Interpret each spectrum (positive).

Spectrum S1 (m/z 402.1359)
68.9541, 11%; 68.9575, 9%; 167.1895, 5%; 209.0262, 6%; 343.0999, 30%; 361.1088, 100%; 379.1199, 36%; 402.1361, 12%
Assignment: Unknown. Retention time: 736 s.

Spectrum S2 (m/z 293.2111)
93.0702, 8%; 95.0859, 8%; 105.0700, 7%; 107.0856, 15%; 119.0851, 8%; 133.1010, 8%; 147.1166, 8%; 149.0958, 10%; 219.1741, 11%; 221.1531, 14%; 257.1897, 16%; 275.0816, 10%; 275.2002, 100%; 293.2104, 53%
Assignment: The ion is C18H29O3+. Retention time: 740 s.
Annotated peaks: 93.0702 C7H9+ | 95.0859 C7H11+ | 105.0700 C8H9+ | 107.0856 C8H11+ | 119.0851 C9H11+ | 133.1010 C10H13+ | 147.1166 C11H15+ | 149.0958 C10H13O+ | 219.1741 C15H23O+ loss of C3H6O2 | 221.1531 C14H21O2+ loss of C4H8O | 257.1897 C18H25O+ loss of 2 H2O | 275.2002 C18H27O2+ loss of H2O | 293.2104 precursor

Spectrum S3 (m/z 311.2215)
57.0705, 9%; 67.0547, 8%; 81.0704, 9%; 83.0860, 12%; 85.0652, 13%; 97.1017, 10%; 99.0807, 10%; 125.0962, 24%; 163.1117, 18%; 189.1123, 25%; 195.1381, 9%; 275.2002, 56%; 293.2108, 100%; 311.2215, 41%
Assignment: The ion is C18H31O4+. Class: Fatty Acyls. Retention time: 744 s.
Annotated peaks: 57.0705 C4H9+ | 67.0547 C5H7+ | 81.0704 C6H9+ | 83.0860 C6H11+ | 85.0652 C5H9O+ | 97.1017 C7H13+ | 99.0807 C6H11O+ | 125.0962 C8H13O+ | 163.1117 C11H15O+ | 189.1123 C9H17O4+ | 195.1381 C12H19O2+ | 275.2002 C18H27O2+ loss of 2 H2O | 293.2108 C18H29O3+ loss of H2O | 311.2215 precursor

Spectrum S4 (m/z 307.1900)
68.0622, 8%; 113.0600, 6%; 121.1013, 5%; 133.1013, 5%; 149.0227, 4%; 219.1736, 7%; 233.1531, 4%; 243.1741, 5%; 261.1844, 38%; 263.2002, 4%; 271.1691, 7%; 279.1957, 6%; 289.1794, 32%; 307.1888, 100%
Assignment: The ion is C18H27O4+. Retention time: 745 s.
Annotated peaks: 113.0600 C6H9O2+ | 121.1013 C9H13+ | 133.1013 C10H13+ | 149.0227 C8H5O3+ | 219.1736 C15H23O+ loss of C3H4O3 | 233.1531 C15H21O2+ loss of C3H6O2 | 243.1741 C17H23O+ loss of CH2O2 + H2O | 261.1844 C17H25O2+ loss of CH2O2 | 263.2002 C17H27O2+ loss of CO2 | 271.1691 C18H23O2+ loss of 2 H2O | 279.1957 C17H27O3+ loss of CO | 289.1794 C18H25O3+ loss of H2O | 307.1888 precursor

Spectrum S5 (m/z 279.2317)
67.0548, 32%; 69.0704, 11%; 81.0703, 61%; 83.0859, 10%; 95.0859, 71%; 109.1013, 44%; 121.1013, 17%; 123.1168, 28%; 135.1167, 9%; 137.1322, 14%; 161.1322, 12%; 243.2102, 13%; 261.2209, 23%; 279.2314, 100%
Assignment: The ion is C18H31O2+. Class: Fatty Acyls. Retention time: 750 s.
Annotated peaks: 67.0548 C5H7+ | 69.0704 C5H9+ | 81.0703 C6H9+ | 83.0859 C6H11+ | 95.0859 C7H11+ | 109.1013 C8H13+ | 121.1013 C9H13+ | 123.1168 C9H15+ | 135.1167 C10H15+ | 137.1322 C10H17+ | 161.1322 C12H17+ | 243.2102 C18H27+ loss of 2 H2O | 261.2209 C18H29O+ loss of H2O | 279.2314 precursor

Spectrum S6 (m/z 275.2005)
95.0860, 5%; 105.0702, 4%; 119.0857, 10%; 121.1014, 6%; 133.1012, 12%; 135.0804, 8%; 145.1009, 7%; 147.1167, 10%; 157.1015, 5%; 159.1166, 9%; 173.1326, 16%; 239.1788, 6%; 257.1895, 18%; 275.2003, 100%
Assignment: The ion is C18H27O2+. Class: Fatty Acyls. Retention time: 753 s.
Annotated peaks: 95.0860 C7H11+ | 105.0702 C8H9+ | 119.0857 C9H11+ | 121.1014 C9H13+ | 133.1012 C10H13+ | 135.0804 C9H11O+ | 145.1009 C11H13+ | 147.1167 C11H15+ | 157.1015 C12H13+ | 159.1166 C12H15+ | 173.1326 C13H17+ | 239.1788 C18H23+ loss of 2 H2O | 257.1895 C18H25O+ loss of H2O | 275.2003 precursor

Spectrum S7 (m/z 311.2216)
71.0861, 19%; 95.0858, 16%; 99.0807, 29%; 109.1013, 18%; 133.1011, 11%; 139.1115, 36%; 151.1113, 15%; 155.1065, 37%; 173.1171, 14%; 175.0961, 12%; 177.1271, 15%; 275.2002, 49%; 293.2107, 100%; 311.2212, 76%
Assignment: The ion is C18H31O4+. Retention time: 755 s.
Annotated peaks: 71.0861 C5H11+ | 95.0858 C7H11+ | 99.0807 C6H11O+ | 109.1013 C8H13+ | 133.1011 C10H13+ | 139.1115 C9H15O+ | 151.1113 C10H15O+ | 155.1065 C9H15O2+ | 173.1171 C9H17O3+ | 175.0961 C8H15O4+ | 177.1271 C12H17O+ | 275.2002 C18H27O2+ loss of 2 H2O | 293.2107 C18H29O3+ loss of H2O | 311.2212 precursor

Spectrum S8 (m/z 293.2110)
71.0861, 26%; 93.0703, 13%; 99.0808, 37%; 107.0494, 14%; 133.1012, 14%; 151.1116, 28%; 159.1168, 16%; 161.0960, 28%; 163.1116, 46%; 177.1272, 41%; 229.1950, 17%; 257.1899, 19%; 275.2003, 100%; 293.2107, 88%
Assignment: The ion is C18H29O3+. Retention time: 755 s.
Annotated peaks: 71.0861 C5H11+ | 93.0703 C7H9+ | 99.0808 C6H11O+ | 107.0494 C7H7O+ | 133.1012 C10H13+ | 151.1116 C10H15O+ | 159.1168 C12H15+ | 161.0960 C11H13O+ | 163.1116 C11H15O+ | 177.1272 C12H17O+ | 229.1950 C17H25+ loss of CH2O2 + H2O | 257.1899 C18H25O+ loss of 2 H2O | 275.2003 C18H27O2+ loss of H2O | 293.2107 precursor

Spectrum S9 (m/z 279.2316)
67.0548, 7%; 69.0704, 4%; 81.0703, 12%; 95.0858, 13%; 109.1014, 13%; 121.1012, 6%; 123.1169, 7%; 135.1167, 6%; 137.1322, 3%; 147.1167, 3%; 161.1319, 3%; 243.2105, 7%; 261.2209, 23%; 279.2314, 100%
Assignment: The ion is C18H31O2+. Class: Fatty Acyls. Retention time: 761 s.
Annotated peaks: 67.0548 C5H7+ | 69.0704 C5H9+ | 81.0703 C6H9+ | 95.0858 C7H11+ | 109.1014 C8H13+ | 121.1012 C9H13+ | 123.1169 C9H15+ | 135.1167 C10H15+ | 137.1322 C10H17+ | 147.1167 C11H15+ | 161.1319 C12H17+ | 243.2105 C18H27+ loss of 2 H2O | 261.2209 C18H29O+ loss of H2O | 279.2314 precursor

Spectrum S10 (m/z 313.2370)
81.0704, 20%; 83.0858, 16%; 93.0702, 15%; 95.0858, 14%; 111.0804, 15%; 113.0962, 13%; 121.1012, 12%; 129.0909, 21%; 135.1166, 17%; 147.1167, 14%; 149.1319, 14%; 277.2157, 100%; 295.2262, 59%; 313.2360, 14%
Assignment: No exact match. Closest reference: FA 18:2;O3 ([M+H-H2O]+ 311.2217), shifted by +2.0157 (+H2). (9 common, 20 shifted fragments) Ion formula C18H33O4+. The link is tentative. Retention time: 762 s.
Annotated peaks: 81.0704 C6H9+ | 83.0858 C6H11+ | 93.0702 C7H9+ | 95.0858 C7H11+ | 111.0804 C7H11O+ | 113.0962 C7H13O+ | 121.1012 C9H13+ | 135.1166 C10H15+ | 147.1167 C11H15+ | 149.1319 C11H17+ | 277.2157 C18H29O2+ loss of 2 H2O | 295.2262 C18H31O3+ loss of H2O | 313.2360 precursor

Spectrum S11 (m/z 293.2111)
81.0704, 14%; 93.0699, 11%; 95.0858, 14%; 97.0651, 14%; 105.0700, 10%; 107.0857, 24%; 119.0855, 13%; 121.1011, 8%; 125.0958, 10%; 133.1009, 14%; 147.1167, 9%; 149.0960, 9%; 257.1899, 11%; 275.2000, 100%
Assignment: [M+H-2H2O]+ of FA 18:2;O3, C18H32O5; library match, given at the level the spectrum supports. The places of the oxygens and of any double bond are not determined. (fatty acid). Retention time: 766 s.
Annotated peaks: 81.0704 C6H9+ | 93.0699 C7H9+ | 95.0858 C7H11+ | 97.0651 C6H9O+ | 105.0700 C8H9+ | 107.0857 C8H11+ | 119.0855 C9H11+ | 121.1011 C9H13+ | 125.0958 C8H13O+ | 133.1009 C10H13+ | 147.1167 C11H15+ | 149.0960 C10H13O+ | 257.1899 C18H25O+ loss of 2 H2O | 275.2000 C18H27O2+ loss of H2O

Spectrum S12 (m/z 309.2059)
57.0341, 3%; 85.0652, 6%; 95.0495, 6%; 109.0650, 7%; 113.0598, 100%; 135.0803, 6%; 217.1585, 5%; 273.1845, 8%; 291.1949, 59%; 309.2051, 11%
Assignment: The ion is C18H29O4+. Retention time: 774 s.
Annotated peaks: 85.0652 C5H9O+ | 95.0495 C6H7O+ | 109.0650 C7H9O+ | 113.0598 C6H9O2+ | 135.0803 C9H11O+ | 217.1585 C15H21O+ loss of C3H8O3 | 273.1845 C18H25O2+ loss of 2 H2O | 291.1949 C18H27O3+ loss of H2O | 309.2051 precursor

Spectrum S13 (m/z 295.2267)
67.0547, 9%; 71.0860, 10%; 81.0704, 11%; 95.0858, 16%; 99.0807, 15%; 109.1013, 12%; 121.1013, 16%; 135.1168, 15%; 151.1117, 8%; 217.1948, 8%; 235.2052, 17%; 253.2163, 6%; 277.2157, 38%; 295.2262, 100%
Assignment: The ion is C18H31O3+. Retention time: 778 s.
Annotated peaks: 67.0547 C5H7+ | 71.0860 C5H11+ | 81.0704 C6H9+ | 95.0858 C7H11+ | 99.0807 C6H11O+ | 109.1013 C8H13+ | 121.1013 C9H13+ | 135.1168 C10H15+ | 151.1117 C10H15O+ | 217.1948 C16H25+ loss of C2H6O3 | 235.2052 C16H27O+ loss of C2H4O2 | 253.2163 C16H29O2+ loss of C2H2O | 277.2157 C18H29O2+ loss of H2O | 295.2262 precursor

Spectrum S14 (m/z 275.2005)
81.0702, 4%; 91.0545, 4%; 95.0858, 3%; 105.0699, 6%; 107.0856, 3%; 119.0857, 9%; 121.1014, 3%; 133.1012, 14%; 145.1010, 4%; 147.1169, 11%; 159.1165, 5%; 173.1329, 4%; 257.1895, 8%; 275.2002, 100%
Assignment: The ion is C18H27O2+. Class: Fatty Acyls. Retention time: 780 s.
Annotated peaks: 81.0702 C6H9+ | 91.0545 C7H7+ | 95.0858 C7H11+ | 105.0699 C8H9+ | 107.0856 C8H11+ | 119.0857 C9H11+ | 121.1014 C9H13+ | 133.1012 C10H13+ | 145.1010 C11H13+ | 147.1169 C11H15+ | 159.1165 C12H15+ | 173.1329 C13H17+ | 257.1895 C18H25O+ loss of H2O | 275.2002 precursor

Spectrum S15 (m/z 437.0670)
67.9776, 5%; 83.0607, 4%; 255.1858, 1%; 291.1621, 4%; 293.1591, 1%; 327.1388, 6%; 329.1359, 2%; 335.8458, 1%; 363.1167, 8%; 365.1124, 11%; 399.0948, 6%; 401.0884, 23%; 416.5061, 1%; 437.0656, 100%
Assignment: Unassigned. Retention time: 782 s.

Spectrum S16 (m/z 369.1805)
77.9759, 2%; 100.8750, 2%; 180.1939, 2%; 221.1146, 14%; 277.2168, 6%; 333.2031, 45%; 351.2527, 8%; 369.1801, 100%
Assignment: Not annotated. Retention time: 783 s.

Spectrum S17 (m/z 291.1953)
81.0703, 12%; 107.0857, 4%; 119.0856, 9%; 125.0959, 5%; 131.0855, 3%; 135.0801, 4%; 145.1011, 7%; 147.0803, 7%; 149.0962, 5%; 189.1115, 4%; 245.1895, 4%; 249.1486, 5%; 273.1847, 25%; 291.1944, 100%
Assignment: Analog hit: FA 18:2;O3 | [M+H-2H2O]+ | delta -2.0157 | -H2. (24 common, 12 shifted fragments) Ion formula C18H27O3+. The scaffold is a hypothesis. Retention time: 789 s.
Annotated peaks: 81.0703 C6H9+ | 107.0857 C8H11+ | 119.0856 C9H11+ | 125.0959 C8H13O+ | 131.0855 C10H11+ | 135.0801 C9H11O+ | 145.1011 C11H13+ | 147.0803 C10H11O+ | 149.0962 C10H13O+ | 245.1895 C17H25O+ loss of CH2O2 | 273.1847 C18H25O2+ loss of H2O | 291.1944 precursor

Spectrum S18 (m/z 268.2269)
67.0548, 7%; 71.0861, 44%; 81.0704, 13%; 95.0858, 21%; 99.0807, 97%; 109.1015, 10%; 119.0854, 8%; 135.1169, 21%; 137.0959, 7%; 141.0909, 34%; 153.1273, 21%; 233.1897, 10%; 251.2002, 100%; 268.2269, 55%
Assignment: The ion is C16H30NO2+. Retention time: 792 s.
Annotated peaks: 67.0548 C5H7+ | 71.0861 C5H11+ | 81.0704 C6H9+ | 95.0858 C7H11+ | 99.0807 C6H11O+ | 109.1015 C8H13+ | 119.0854 C9H11+ | 135.1169 C10H15+ | 137.0959 C9H13O+ | 141.0909 C8H13O2+ | 153.1273 C10H17O+ | 233.1897 C16H25O+ loss of H2O + NH3 | 251.2002 C16H27O2+ loss of NH3 | 268.2269 precursor

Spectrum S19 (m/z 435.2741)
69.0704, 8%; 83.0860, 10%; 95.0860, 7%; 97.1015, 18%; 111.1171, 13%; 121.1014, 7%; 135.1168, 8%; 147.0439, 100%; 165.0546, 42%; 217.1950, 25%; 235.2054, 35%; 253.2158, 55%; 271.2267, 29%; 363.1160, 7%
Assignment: The ion is C25H39O6+. Retention time: 792 s.
Annotated peaks: 69.0704 C5H9+ | 83.0860 C6H11+ | 95.0860 C7H11+ | 97.1015 C7H13+ | 111.1171 C8H15+ | 121.1014 C9H13+ | 135.1168 C10H15+ | 147.0439 C9H7O2+ | 165.0546 C9H9O3+ | 217.1950 C16H25+ | 235.2054 C16H27O+ | 253.2158 C16H29O2+ | 271.2267 C16H31O3+

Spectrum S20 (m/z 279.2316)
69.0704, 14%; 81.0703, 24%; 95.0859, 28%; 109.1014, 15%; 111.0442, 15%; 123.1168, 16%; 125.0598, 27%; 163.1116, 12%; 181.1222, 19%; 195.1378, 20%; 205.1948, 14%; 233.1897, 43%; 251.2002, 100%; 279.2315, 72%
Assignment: The ion is C18H31O2+. Retention time: 802 s.
Annotated peaks: 69.0704 C5H9+ | 81.0703 C6H9+ | 95.0859 C7H11+ | 109.1014 C8H13+ | 111.0442 C6H7O2+ | 123.1168 C9H15+ | 125.0598 C7H9O2+ | 163.1116 C11H15O+ | 181.1222 C11H17O2+ loss of C7H14 | 195.1378 C12H19O2+ loss of C6H12 | 205.1948 C15H25+ loss of C3H6O2 | 233.1897 C16H25O+ loss of C2H6O | 251.2002 C16H27O2+ loss of C2H4 | 279.2315 precursor

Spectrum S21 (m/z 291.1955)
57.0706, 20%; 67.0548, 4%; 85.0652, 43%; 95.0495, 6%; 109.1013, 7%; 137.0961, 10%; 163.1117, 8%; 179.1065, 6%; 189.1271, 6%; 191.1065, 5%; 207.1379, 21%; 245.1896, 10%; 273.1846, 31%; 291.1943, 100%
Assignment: The ion is C18H27O3+. Retention time: 803 s.
Annotated peaks: 57.0706 C4H9+ | 67.0548 C5H7+ | 85.0652 C5H9O+ | 95.0495 C6H7O+ | 109.1013 C8H13+ | 137.0961 C9H13O+ | 163.1117 C11H15O+ | 179.1065 C11H15O2+ | 189.1271 C13H17O+ | 191.1065 C12H15O2+ | 207.1379 C13H19O2+ loss of C5H8O | 245.1896 C17H25O+ loss of CH2O2 | 273.1846 C18H25O2+ loss of H2O | 291.1943 precursor

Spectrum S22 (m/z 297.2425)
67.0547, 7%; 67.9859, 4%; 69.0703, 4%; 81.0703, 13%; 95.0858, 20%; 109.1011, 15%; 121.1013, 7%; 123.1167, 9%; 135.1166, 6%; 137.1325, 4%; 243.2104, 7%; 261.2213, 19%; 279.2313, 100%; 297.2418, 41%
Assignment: The ion is C18H33O3+. Retention time: 812 s.
Annotated peaks: 67.0547 C5H7+ | 69.0703 C5H9+ | 81.0703 C6H9+ | 95.0858 C7H11+ | 109.1011 C8H13+ | 121.1013 C9H13+ | 123.1167 C9H15+ | 135.1166 C10H15+ | 137.1325 C10H17+ | 243.2104 C18H27+ loss of 3 H2O | 261.2213 C18H29O+ loss of 2 H2O | 279.2313 C18H31O2+ loss of H2O | 297.2418 precursor

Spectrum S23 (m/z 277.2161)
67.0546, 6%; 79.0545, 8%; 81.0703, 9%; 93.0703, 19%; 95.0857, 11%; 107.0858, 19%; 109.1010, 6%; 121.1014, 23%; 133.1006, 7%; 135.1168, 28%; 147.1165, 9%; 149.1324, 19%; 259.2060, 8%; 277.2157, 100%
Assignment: The ion is C18H29O2+. Class: Fatty Acyls. Retention time: 816 s.
Annotated peaks: 67.0546 C5H7+ | 79.0545 C6H7+ | 81.0703 C6H9+ | 93.0703 C7H9+ | 95.0857 C7H11+ | 107.0858 C8H11+ | 109.1010 C8H13+ | 121.1014 C9H13+ | 133.1006 C10H13+ | 135.1168 C10H15+ | 147.1165 C11H15+ | 149.1324 C11H17+ | 259.2060 C18H27O+ loss of H2O | 277.2157 precursor

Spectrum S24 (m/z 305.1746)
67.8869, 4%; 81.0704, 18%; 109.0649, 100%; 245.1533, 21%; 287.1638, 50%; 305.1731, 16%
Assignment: The ion is C18H25O4+. Retention time: 826 s.
Annotated peaks: 81.0704 C6H9+ | 109.0649 C7H9O+ | 245.1533 C16H21O2+ loss of C2H4O2 | 287.1638 C18H23O3+ loss of H2O | 305.1731 precursor

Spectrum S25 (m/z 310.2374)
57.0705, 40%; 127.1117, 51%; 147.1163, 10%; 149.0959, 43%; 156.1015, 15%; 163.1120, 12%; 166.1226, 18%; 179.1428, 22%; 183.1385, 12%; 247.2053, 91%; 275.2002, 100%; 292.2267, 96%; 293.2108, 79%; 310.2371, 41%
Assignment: The ion is C18H32NO3+. Retention time: 833 s.
Annotated peaks: 57.0705 C4H9+ | 127.1117 C8H15O+ | 147.1163 C11H15+ | 149.0959 C10H13O+ | 156.1015 C8H14NO2+ | 163.1120 C11H15O+ | 166.1226 C10H16NO+ | 179.1428 C12H19O+ | 183.1385 C11H19O2+ | 247.2053 C17H27O+ loss of CH5NO2 | 275.2002 C18H27O2+ loss of H2O + NH3 | 292.2267 C18H30NO2+ loss of H2O | 293.2108 C18H29O3+ loss of NH3 | 310.2371 precursor

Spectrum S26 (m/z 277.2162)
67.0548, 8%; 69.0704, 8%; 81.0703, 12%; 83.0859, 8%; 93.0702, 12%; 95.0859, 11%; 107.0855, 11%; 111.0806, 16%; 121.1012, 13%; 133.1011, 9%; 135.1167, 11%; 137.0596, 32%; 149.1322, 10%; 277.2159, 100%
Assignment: The ion is C18H29O2+. Retention time: 835 s.
Annotated peaks: 67.0548 C5H7+ | 69.0704 C5H9+ | 81.0703 C6H9+ | 83.0859 C6H11+ | 93.0702 C7H9+ | 95.0859 C7H11+ | 107.0855 C8H11+ | 111.0806 C7H11O+ | 121.1012 C9H13+ | 133.1011 C10H13+ | 135.1167 C10H15+ | 137.0596 C8H9O2+ | 149.1322 C11H17+ | 277.2159 precursor

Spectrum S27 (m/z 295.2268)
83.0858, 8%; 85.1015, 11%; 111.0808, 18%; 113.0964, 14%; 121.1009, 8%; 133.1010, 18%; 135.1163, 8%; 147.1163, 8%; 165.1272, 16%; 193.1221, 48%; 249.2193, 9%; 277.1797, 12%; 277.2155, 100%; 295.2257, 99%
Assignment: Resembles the [M+H-2H2O]+ spectrum of FA 18:2;O3 (m/z 293.2111); the precursor differs by +H2. 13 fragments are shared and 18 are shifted. Ion formula C18H31O3+. Treat the relationship as a lead only. Retention time: 837 s.
Annotated peaks: 83.0858 C6H11+ | 85.1015 C6H13+ | 111.0808 C7H11O+ | 121.1009 C9H13+ | 133.1010 C10H13+ | 135.1163 C10H15+ | 147.1163 C11H15+ | 165.1272 C11H17O+ | 277.2155 C18H29O2+ loss of H2O | 295.2257 precursor

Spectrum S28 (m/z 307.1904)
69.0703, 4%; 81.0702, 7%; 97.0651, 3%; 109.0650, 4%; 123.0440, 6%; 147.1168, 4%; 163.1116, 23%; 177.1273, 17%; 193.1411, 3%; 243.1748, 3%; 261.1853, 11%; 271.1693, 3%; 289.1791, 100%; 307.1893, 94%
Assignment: The ion is C18H27O4+. Retention time: 842 s.
Annotated peaks: 81.0702 C6H9+ | 123.0440 C7H7O2+ | 163.1116 C11H15O+ | 177.1273 C12H17O+ | 261.1853 C17H25O2+ loss of CH2O2 | 289.1791 C18H25O3+ loss of H2O | 307.1893 precursor

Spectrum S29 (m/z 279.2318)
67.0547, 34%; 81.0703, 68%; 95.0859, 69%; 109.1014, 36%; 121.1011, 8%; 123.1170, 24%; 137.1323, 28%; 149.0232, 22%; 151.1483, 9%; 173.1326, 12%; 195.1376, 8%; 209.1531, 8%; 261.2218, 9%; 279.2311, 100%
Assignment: The ion is C18H31O2+. Class: Fatty Acyls. Retention time: 848 s.
Annotated peaks: 67.0547 C5H7+ | 81.0703 C6H9+ | 95.0859 C7H11+ | 109.1014 C8H13+ | 121.1011 C9H13+ | 123.1170 C9H15+ | 137.1323 C10H17+ | 151.1483 C11H19+ | 195.1376 C12H19O2+ loss of C6H12 | 209.1531 C13H21O2+ loss of C5H10 | 261.2218 C18H29O+ loss of H2O | 279.2311 precursor

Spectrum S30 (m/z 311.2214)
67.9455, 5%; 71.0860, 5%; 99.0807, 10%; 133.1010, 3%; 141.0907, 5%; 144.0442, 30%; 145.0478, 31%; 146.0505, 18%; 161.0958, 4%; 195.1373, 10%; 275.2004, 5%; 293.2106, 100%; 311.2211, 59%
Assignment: Likely formula C18H30O4 ([M+H]+, ion C18H31O4+). Retention time: 848 s.
Annotated peaks: 71.0860 C5H11+ | 99.0807 C6H11O+ | 141.0907 C8H13O2+ | 195.1373 C12H19O2+ | 275.2004 C18H27O2+ loss of 2 H2O | 293.2106 C18H29O3+ loss of H2O | 311.2211 precursor

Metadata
Species: Solanum
Acquired on: Q Exactive Plus
Preparation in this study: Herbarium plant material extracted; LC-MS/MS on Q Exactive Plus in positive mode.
Method: positive mode, Q Exactive Plus
Material: herbarium plant specimen
Data set: RFA Herbarium Solanum samples 2018
